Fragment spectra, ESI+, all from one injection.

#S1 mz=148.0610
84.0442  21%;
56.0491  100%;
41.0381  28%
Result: The ion is C5H10NO4+. RT = 17.2 min.
Peak formulas, by exact mass: 84.0442 C4H6NO+; 56.0491 C3H6N+; 41.0381 C3H5+

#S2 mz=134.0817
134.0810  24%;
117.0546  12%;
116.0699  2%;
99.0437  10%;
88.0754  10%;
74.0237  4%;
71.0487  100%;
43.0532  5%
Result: Ion C5H12NO3+, likely [M+H]+ of C5H11NO3; structure open. RT = 17.8 min.
Candidates for C5H11NO3 [M+H]+, with the chance of each: 5-amino-2-hydroxypentanoic acid, NCCCC(O)C(=O)O: 0.18; NC(CCCO)C(=O)O: 0.06; none of these: 0.76
Peak formulas, by exact mass: 134.0810 precursor; 117.0546 C5H9O3+; 99.0437 C5H7O2+; 88.0754 C4H10NO+; 74.0237 C2H4NO2+; 71.0487 C4H7O+; 43.0532 C3H7+

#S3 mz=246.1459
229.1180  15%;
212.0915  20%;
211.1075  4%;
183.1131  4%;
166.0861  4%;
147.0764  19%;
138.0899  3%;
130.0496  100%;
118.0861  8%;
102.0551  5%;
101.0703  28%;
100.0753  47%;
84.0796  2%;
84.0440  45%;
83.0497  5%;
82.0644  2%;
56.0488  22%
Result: Ion C10H20N3O4+, likely [M+H]+ of C10H19N3O4; structure open. RT = 17.9 min.
Candidates for C10H19N3O4 [M+H]+, with the chance of each: 5-amino-2-(5-aminopentanoylamino)-5-oxopentanoic acid, NCCCCC(=O)NC(CCC(N)=O)C(=O)O (in silico): 0.20; none of these: 0.80
Peak formulas, by exact mass: 229.1180 C10H17N2O4+; 211.1075 C10H15N2O3+; 183.1131 C9H15N2O2+; 147.0764 C5H11N2O3+; 130.0496 C5H8NO3+; 118.0861 C5H12NO2+; 102.0551 C4H8NO2+; 101.0703 C4H9N2O+; 100.0753 C5H10NO+; 84.0440 C4H6NO+; 83.0497 C5H7O+; 56.0488 C3H6N+

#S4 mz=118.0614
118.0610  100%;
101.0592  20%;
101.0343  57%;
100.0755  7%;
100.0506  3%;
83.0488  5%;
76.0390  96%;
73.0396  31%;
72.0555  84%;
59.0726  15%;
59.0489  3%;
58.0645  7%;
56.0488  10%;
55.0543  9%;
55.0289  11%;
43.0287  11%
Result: Ion C3H8N3O2+, likely [M+H]+ of C3H7N3O2; structure open. Likely class: Carboxylic acids and derivatives. RT = 17.9 min.
Peak formulas, by exact mass: 118.0610 precursor; 101.0343 C3H5N2O2+; 76.0390 C2H6NO2+; 73.0396 C2H5N2O+; 55.0289 C2H3N2+

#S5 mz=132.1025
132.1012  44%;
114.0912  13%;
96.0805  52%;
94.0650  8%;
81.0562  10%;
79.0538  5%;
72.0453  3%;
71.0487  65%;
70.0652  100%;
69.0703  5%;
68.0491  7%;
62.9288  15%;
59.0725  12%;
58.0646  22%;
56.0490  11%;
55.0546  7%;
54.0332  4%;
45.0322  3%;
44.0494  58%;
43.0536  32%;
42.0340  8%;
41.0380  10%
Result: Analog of Fagomine (OCC1NCCC(O)C1O); mass difference -15.9949, -O. 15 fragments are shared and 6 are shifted. Likely C6H13NO2, observed as [M+H]+. The scaffold is a hypothesis. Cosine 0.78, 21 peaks. RT = 18.2 min.
Peak formulas, by exact mass: 132.1012 precursor; 114.0912 C6H12NO+; 96.0805 C6H10N+; 79.0538 C6H7+; 71.0487 C4H7O+; 70.0652 C4H8N+; 68.0491 C4H6N+; 58.0646 C3H8N+; 56.0490 C3H6N+; 55.0546 C4H7+; 44.0494 C2H6N+; 43.0536 C3H7+; 42.0340 C2H4N+; 41.0380 C3H5+

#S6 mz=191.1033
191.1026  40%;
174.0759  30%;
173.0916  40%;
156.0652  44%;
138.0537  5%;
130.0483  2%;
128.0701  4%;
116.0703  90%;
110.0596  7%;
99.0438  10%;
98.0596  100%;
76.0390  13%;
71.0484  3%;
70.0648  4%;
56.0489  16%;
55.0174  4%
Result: Ion C7H15N2O4+, likely [M+H]+ of C7H14N2O4; structure open. RT = 18.6 min.
Candidates for C7H14N2O4 [M+H]+, with the chance of each: NCC(O)CCC(=O)NCC(=O)O (in silico): 0.11; none of these: 0.89
Peak formulas, by exact mass: 191.1026 precursor; 174.0759 C7H12NO4+; 173.0916 C7H13N2O3+; 156.0652 C7H10NO3+; 138.0537 C7H8NO2+; 116.0703 C5H10NO2+; 110.0596 C6H8NO+; 99.0438 C5H7O2+; 98.0596 C5H8NO+; 76.0390 C2H6NO2+; 70.0648 C4H8N+; 56.0489 C3H6N+

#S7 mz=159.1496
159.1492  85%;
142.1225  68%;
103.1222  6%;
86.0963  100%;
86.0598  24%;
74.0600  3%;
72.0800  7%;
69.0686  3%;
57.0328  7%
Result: [M+H]+ of C3:0 Cadaverine (C8H18N2O); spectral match. CCC(=O)NCCCCCN. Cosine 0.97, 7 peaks. RT = 19.9 min.
Peak formulas, by exact mass: 159.1492 precursor; 142.1225 C8H16NO+; 103.1222 C5H15N2+ (*NCCCCCN); 86.0963 C5H12N+ (*CCCCCN); 86.0598 C4H8NO+ (*CNC(=O)CC); 74.0600 C3H8NO+; 57.0328 C3H5O+

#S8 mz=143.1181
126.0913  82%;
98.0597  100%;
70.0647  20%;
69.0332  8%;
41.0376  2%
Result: The ion is C7H15N2O+. RT = 20.1 min.
Peak formulas, by exact mass: 126.0913 C7H12NO+; 98.0597 C5H8NO+; 70.0647 C4H8N+; 69.0332 C4H5O+

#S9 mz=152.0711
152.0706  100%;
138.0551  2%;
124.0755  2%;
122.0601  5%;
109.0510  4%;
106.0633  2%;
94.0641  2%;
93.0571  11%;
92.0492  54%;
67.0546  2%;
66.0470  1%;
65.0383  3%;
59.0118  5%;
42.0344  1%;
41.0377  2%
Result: The ion is C8H10NO2+. RT = 20.7 min.
Peak formulas, by exact mass: 152.0706 precursor; 122.0601 C7H8NO+; 93.0571 C6H7N+•; 92.0492 C6H6N+; 65.0383 C5H5+; 59.0118 C2H3O2+

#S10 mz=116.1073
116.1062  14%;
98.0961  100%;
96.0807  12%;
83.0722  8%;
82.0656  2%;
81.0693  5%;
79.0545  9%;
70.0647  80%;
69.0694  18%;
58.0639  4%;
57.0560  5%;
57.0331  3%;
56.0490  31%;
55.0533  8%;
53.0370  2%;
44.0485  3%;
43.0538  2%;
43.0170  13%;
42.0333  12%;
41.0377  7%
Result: The ion is C6H14NO+. RT = 22.1 min.
Peak formulas, by exact mass: 116.1062 precursor; 98.0961 C6H12N+; 81.0693 C6H9+; 70.0647 C4H8N+; 69.0694 C5H9+; 56.0490 C3H6N+; 55.0533 C4H7+; 43.0170 C2H3O+; 42.0333 C2H4N+; 41.0377 C3H5+

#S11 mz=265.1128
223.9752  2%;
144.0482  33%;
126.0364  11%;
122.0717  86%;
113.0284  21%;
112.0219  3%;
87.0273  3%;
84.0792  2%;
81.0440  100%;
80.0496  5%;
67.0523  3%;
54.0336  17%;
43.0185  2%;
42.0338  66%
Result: The ion is C12H17N4OS+. Likely class: Diazines. RT = 23.9 min.
Peak formulas, by exact mass: 144.0482 C6H10NOS+; 126.0364 C6H8NS+; 122.0717 C6H8N3+; 81.0440 C4H5N2+; 80.0496 C5H6N+; 54.0336 C3H4N+; 42.0338 C2H4N+

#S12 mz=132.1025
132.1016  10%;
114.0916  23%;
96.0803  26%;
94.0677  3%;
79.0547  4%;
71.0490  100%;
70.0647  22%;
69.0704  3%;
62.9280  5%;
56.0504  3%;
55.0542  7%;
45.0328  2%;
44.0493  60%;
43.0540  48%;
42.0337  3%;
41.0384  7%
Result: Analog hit: 1-(2-Hydroxyethyl)pyrrolidin-2-one | O=C1CCCN1CCO | [M+H]+ | delta +2.0157 | +H2. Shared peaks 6, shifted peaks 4. Likely C6H13NO2, observed as [M+H]+. The scaffold is a hypothesis. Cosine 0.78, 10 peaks. RT = 24.1 min.
Peak formulas, by exact mass: 132.1016 precursor; 114.0916 C6H12NO+; 96.0803 C6H10N+; 71.0490 C4H7O+; 69.0704 C5H9+; 45.0328 C2H5O+; 44.0493 C2H6N+; 43.0540 C3H7+; 42.0337 C2H4N+; 41.0384 C3H5+

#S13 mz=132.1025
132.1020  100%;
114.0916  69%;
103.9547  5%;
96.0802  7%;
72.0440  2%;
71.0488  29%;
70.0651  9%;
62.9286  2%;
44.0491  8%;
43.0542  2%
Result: Ion C6H14NO2+, likely [M+H]+ of C6H13NO2; structure open. RT = 24.6 min.
Candidates for C6H13NO2 [M+H]+, with the chance of each: 2-methylpiperidine-3,4-diol, CC1NCCC(O)C1O: 0.10; 1-methylpiperidine-3,4-diol, CN1CCC(O)C(O)C1: 0.05; 1,3-dimethylpyrrolidine-3,4-diol, CN1CC(O)C(C)(O)C1: 0.03; none of these: 0.82
Peak formulas, by exact mass: 132.1020 precursor; 114.0916 C6H12NO+; 96.0802 C6H10N+; 71.0488 C4H7O+; 70.0651 C4H8N+; 44.0491 C2H6N+

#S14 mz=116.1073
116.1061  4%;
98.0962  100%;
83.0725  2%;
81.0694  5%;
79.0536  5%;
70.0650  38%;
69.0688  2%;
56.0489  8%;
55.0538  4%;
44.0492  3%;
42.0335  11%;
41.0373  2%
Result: The ion is C6H14NO+. RT = 24.8 min.
Peak formulas, by exact mass: 116.1061 precursor; 98.0962 C6H12N+; 81.0694 C6H9+; 70.0650 C4H8N+; 56.0489 C3H6N+; 55.0538 C4H7+; 42.0335 C2H4N+

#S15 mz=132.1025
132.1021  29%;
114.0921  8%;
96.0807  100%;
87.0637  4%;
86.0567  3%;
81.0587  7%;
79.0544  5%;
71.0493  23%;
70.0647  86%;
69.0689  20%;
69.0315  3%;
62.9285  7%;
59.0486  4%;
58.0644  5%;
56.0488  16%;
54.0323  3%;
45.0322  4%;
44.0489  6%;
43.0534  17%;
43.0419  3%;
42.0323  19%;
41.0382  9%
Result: Ion C6H14NO2+, likely [M+H]+ of C6H13NO2; structure open. RT = 25.2 min.
Peak formulas, by exact mass: 132.1021 precursor; 96.0807 C6H10N+; 79.0544 C6H7+; 71.0493 C4H7O+; 70.0647 C4H8N+; 69.0689 C5H9+; 59.0486 C3H7O+; 58.0644 C3H8N+; 56.0488 C3H6N+; 44.0489 C2H6N+; 43.0534 C3H7+; 41.0382 C3H5+

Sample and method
Organism or sample type: Mus musculus
Instrument: Agilent 6545 series quadrupole
Preparation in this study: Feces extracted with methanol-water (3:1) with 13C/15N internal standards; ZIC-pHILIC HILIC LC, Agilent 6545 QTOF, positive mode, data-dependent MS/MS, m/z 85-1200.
Time: day 5
Strain: C57BL/6
Material: feces
Mouse group: C
Project: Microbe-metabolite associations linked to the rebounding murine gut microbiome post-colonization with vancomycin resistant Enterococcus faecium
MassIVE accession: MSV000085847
